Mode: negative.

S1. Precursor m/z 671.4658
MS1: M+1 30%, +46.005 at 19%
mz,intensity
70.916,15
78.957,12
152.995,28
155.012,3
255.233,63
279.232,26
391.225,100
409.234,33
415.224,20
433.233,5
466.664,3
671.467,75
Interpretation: Fragments are those of a phosphatidic acid. Mass fits PA 16:0_18:2, C37H69O8P, as [M-H]-. Chain lengths come from the fragments; sn-positions and double-bond positions are open. Retention time: 14.7 min. Energy setting: 21.5.
Peaks:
- 671.467 C37H68O8P- precursor
- 409.234 C19H38O7P-
- 391.225 C19H36O6P-
- 279.232 C18H31O2-
- 255.233 C16H31O2-
- 152.995 C3H6O5P-

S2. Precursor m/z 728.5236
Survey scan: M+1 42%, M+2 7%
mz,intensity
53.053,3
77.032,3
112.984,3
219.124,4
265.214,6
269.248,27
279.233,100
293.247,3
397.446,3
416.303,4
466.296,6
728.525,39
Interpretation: C40H75NO8P-; most likely C40H76NO8P as [M-H]-. No structure assigned. Retention time: 14.7 min. Energy setting: 21.5.
Peaks:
- 728.525 C40H75NO8P- precursor
- 279.233 C18H31O2-
- 269.248 C17H33O2-
- 219.124 C10H19O5-

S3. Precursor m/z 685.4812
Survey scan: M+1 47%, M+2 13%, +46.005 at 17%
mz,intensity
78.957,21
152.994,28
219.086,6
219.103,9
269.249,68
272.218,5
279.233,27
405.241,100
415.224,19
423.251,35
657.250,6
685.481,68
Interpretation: phosphatidic acid; PA 17:0_18:2; C38H71O8P; [M-H]-. Chain lengths come from the fragments; sn-positions and double-bond positions are open. Retention time: 14.7 min. Energy setting: 21.5.
Peaks:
- 685.481 C38H70O8P- precursor
- 423.251 C20H40O7P-
- 415.224 C21H36O6P-
- 405.241 C20H38O6P-
- 279.233 C18H31O2-
- 269.249 C17H33O2-

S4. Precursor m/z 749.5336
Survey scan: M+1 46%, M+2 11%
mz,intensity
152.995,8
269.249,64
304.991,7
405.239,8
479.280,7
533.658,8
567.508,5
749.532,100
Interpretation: Lipid: PG 17:0_17:0 (C40H79O10P, [M-H]-). Retention time: 14.8 min. Energy setting: 21.5.
Peaks:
- 749.532 C40H78O10P- precursor
- 269.249 C17H33O2-

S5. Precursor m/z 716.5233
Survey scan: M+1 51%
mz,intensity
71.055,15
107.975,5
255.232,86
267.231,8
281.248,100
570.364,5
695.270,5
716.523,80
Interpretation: C39H75NO8P-; most likely C39H76NO8P as [M-H]-. No structure assigned. Class: Glycerophospholipids. Retention time: 14.8 min. Energy setting: 21.5.
Peaks:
- 716.523 C39H75NO8P- precursor
- 281.248 C18H33O2-
- 255.232 C16H31O2-

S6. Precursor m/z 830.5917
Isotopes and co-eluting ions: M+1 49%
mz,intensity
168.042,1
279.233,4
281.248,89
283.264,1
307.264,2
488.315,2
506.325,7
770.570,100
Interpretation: phosphatidylcholine; PC 18:1_18:1; C44H84NO8P; [M+HCOO]-. Chain lengths come from the fragments; sn-positions and double-bond positions are open. Retention time: 14.9 min. Energy setting: 21.5.
Peaks:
- 770.570 C43H81NO8P-
- 506.325 C25H49NO7P-
- 281.248 C18H33O2-
- 279.233 C18H31O2-

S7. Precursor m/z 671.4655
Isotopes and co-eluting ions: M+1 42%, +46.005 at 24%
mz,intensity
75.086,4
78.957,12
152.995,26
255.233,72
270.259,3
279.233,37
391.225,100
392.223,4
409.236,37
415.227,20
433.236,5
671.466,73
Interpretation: Level 3: PA 16:0_18:2 | C37H69O8P | [M-H]-. Chain lengths come from the fragments; sn-positions and double-bond positions are open. Retention time: 14.9 min. Energy setting: 21.5.
Peaks:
- 671.466 C37H68O8P- precursor
- 433.236 C21H38O7P-
- 409.236 C19H38O7P-
- 391.225 C19H36O6P-
- 279.233 C18H31O2-
- 255.233 C16H31O2-

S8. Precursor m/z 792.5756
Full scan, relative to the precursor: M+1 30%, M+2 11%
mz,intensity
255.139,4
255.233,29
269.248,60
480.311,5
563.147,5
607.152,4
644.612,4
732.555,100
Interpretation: Fragments are those of a phosphatidylcholine. Mass fits PC 16:0_17:0, C41H82NO8P, as [M+HCOO]-. The spectrum gives chain length, not branching or attachment site. Retention time: 14.9 min. Energy setting: 21.5.
Peaks:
- 732.555 C40H79NO8P-
- 269.248 C17H33O2-
- 255.233 C16H31O2-

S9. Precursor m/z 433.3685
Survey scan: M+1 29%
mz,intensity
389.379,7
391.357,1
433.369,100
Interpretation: C28H49O3-; most likely C28H50O3 as [M-H]-. No structure assigned. Class: Pyrans. Retention time: 15.0 min. Energy setting: 21.5.
Peaks:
- 433.369 C28H49O3- precursor
- 391.357 C26H47O2-
- 389.379 C27H49O-
Structure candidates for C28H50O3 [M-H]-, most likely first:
- 4-hydroxy-6-tricosylpyran-2-one, CCCCCCCCCCCCCCCCCCCCCCCc1cc(O)cc(=O)o1, p=0.49
- none of these, p=0.51

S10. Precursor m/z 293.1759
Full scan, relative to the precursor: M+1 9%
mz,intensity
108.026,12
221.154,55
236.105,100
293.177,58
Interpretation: Ion formula C17H25O4-; adduct and structure open. Retention time: 15.0 min. Energy setting: 21.5.
Peaks:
- 293.177 C17H25O4- precursor
- 236.105 C13H16O4-•
- 221.154 C14H21O2-

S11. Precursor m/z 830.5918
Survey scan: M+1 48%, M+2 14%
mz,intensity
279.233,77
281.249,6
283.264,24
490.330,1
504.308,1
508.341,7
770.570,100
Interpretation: [M+HCOO]- of PC 18:0_18:2, C44H84NO8P (rule-based lipid annotation). Double-bond positions are not determined. Retention time: 15.0 min. Energy setting: 21.5.
Peaks:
- 770.570 C43H81NO8P-
- 508.341 C25H51NO7P-
- 283.264 C18H35O2-
- 281.249 C18H33O2-
- 279.233 C18H31O2-

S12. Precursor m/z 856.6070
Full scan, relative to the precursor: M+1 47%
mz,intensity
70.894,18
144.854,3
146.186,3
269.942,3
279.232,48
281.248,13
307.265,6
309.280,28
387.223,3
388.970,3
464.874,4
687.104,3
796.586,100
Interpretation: [M+HCOO]- of PC 18:2_20:1, C46H86NO8P (rule-based lipid annotation). Chain lengths come from the fragments; sn-positions and double-bond positions are open. Retention time: 15.0 min. Energy setting: 21.5.
Peaks:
- 796.586 C45H83NO8P-
- 309.280 C20H37O2-
- 281.248 C18H33O2-
- 279.232 C18H31O2-

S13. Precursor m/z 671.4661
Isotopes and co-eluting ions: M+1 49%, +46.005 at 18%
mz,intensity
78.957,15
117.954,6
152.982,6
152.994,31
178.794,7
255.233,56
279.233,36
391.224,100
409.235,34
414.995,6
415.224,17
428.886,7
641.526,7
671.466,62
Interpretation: PA 16:0_18:2, C37H69O8P, [M-H]-; phosphatidic acid by its class-specific fragments. Double-bond positions are not determined. Retention time: 15.1 min. Energy setting: 21.5.
Peaks:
- 671.466 C37H68O8P- precursor
- 415.224 C21H36O6P-
- 409.235 C19H38O7P-
- 391.224 C19H36O6P-
- 279.233 C18H31O2-
- 255.233 C16H31O2-

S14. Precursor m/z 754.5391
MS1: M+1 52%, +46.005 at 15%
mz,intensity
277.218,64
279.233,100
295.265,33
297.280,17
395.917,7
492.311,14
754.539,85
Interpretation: C42H77NO8P-; most likely C42H78NO8P as [M-H]-. No structure assigned. Class: Glycerophospholipids. Retention time: 15.1 min. Energy setting: 21.5.
Peaks:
- 754.539 C42H77NO8P- precursor
- 297.280 C19H37O2-
- 295.265 C19H35O2-
- 279.233 C18H31O2-
- 277.218 C18H29O2-

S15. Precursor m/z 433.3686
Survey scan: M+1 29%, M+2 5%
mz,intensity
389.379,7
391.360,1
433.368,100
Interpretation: C28H49O3-; most likely C28H50O3 as [M-H]-. No structure assigned. Class: Pyrans. Retention time: 15.1 min. Energy setting: 21.5.
Peaks:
- 433.368 C28H49O3- precursor
- 389.379 C27H49O-
Structure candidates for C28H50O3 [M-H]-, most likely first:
- 4-hydroxy-6-tricosylpyran-2-one, CCCCCCCCCCCCCCCCCCCCCCCc1cc(O)cc(=O)o1, p=0.49
- none of these, p=0.51

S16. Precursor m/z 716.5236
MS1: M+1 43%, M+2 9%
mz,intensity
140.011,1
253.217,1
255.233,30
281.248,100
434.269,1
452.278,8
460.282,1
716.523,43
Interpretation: Fragments are those of a phosphatidylethanolamine. Mass fits PE 16:0_18:1, C39H76NO8P, as [M-H]-. Retention time: 15.2 min. Energy setting: 21.5.
Peaks:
- 716.523 C39H75NO8P- precursor
- 452.278 C21H43NO7P-
- 281.248 C18H33O2-
- 255.233 C16H31O2-

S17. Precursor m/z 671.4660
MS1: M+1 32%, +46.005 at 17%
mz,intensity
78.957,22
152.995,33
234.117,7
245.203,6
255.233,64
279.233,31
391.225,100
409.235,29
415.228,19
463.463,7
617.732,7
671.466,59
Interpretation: Head-group and chain ions give phosphatidic acid: PA 16:0_18:2, C37H69O8P, [M-H]-. Retention time: 15.3 min. Energy setting: 21.5.
Peaks:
- 671.466 C37H68O8P- precursor
- 409.235 C19H38O7P-
- 391.225 C19H36O6P-
- 279.233 C18H31O2-
- 255.233 C16H31O2-
- 152.995 C3H6O5P-

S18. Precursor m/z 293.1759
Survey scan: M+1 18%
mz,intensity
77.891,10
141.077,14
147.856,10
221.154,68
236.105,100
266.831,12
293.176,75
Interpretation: Ion formula C17H25O4-; adduct and structure open. Retention time: 15.3 min. Energy setting: 21.5.
Peaks:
- 293.176 C17H25O4- precursor
- 236.105 C13H16O4-•
- 221.154 C14H21O2-

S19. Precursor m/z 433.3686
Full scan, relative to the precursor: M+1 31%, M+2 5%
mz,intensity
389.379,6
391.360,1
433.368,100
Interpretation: C28H49O3-; most likely C28H50O3 as [M-H]-. No structure assigned. Class: Pyrans. Retention time: 15.3 min. Energy setting: 21.5.
Peaks:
- 433.368 C28H49O3- precursor
- 389.379 C27H49O-
Structure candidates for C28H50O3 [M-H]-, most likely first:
- 4-hydroxy-6-tricosylpyran-2-one, CCCCCCCCCCCCCCCCCCCCCCCc1cc(O)cc(=O)o1, p=0.49
- none of these, p=0.51

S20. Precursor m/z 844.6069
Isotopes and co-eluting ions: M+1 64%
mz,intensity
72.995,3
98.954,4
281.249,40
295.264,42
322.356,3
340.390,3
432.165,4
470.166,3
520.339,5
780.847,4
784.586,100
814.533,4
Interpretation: phosphatidylcholine; PC 18:1_19:1; C45H86NO8P; [M+HCOO]-. Double-bond positions are not determined. Retention time: 15.4 min. Energy setting: 21.5.
Peaks:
- 784.586 C44H83NO8P-
- 520.339 C26H51NO7P-
- 295.264 C19H35O2-
- 281.249 C18H33O2-

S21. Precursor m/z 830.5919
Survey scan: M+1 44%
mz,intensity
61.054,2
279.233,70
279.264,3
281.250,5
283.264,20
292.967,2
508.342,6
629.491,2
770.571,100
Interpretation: Fragments are those of a phosphatidylcholine. Mass fits PC 18:0_18:2, C44H84NO8P, as [M+HCOO]-. Retention time: 15.4 min. Energy setting: 21.5.
Peaks:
- 770.571 C43H81NO8P-
- 508.342 C25H51NO7P-
- 283.264 C18H35O2-
- 279.233 C18H31O2-

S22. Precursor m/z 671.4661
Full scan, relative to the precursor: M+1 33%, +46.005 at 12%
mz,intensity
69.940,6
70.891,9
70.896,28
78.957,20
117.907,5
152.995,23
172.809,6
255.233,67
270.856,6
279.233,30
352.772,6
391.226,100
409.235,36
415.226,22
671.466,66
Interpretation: phosphatidic acid; PA 16:0_18:2; C37H69O8P; [M-H]-. Retention time: 15.4 min. Energy setting: 21.5.
Peaks:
- 671.466 C37H68O8P- precursor
- 415.226 C21H36O6P-
- 409.235 C19H38O7P-
- 391.226 C19H36O6P-
- 279.233 C18H31O2-
- 255.233 C16H31O2-

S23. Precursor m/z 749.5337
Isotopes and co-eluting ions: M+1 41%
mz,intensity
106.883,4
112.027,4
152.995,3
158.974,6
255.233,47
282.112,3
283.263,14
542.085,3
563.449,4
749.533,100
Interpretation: Level 3: PG 16:0_18:0 | C40H79O10P | [M-H]-. Branching and the place of the chain on the backbone are not determined. Retention time: 15.5 min. Energy setting: 21.5.
Peaks:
- 749.533 C40H78O10P- precursor
- 283.263 C18H35O2-
- 255.233 C16H31O2-
- 152.995 C3H6O5P-

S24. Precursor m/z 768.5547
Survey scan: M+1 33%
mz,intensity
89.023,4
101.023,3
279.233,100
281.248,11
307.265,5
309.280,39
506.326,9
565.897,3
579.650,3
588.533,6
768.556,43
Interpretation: C43H79NO8P-; most likely C43H80NO8P as [M-H]-. No structure assigned. Class: Glycerophospholipids. Retention time: 15.6 min. Energy setting: 21.5.
Peaks:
- 768.556 C43H79NO8P- precursor
- 506.326 C25H49NO7P-
- 309.280 C20H37O2-
- 307.265 C20H35O2-
- 281.248 C18H33O2-
- 279.233 C18H31O2-

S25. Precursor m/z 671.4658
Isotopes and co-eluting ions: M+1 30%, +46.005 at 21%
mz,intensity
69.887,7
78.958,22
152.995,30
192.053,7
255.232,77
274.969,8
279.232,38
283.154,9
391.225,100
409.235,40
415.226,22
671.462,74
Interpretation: PA 16:0_18:2, C37H69O8P, [M-H]-; phosphatidic acid by its class-specific fragments. Double-bond positions are not determined. Retention time: 15.6 min. Energy setting: 21.5.
Peaks:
- 671.462 C37H68O8P- precursor
- 415.226 C21H36O6P-
- 409.235 C19H38O7P-
- 391.225 C19H36O6P-
- 283.154 C15H23O5-
- 279.232 C18H31O2-
- 255.232 C16H31O2-

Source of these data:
Sample origin: Solanum lycopersicum
Mass spectrometer: Thermo Q Exactive Plus Orbitrap
This injection: strain: Moneymaker; extract: isopropanol/chloroform/methanol lipid extraction; material: roots; treatment: hypoxia (48 h waterlogging); method: C30 reversed phase, negative mode
Title: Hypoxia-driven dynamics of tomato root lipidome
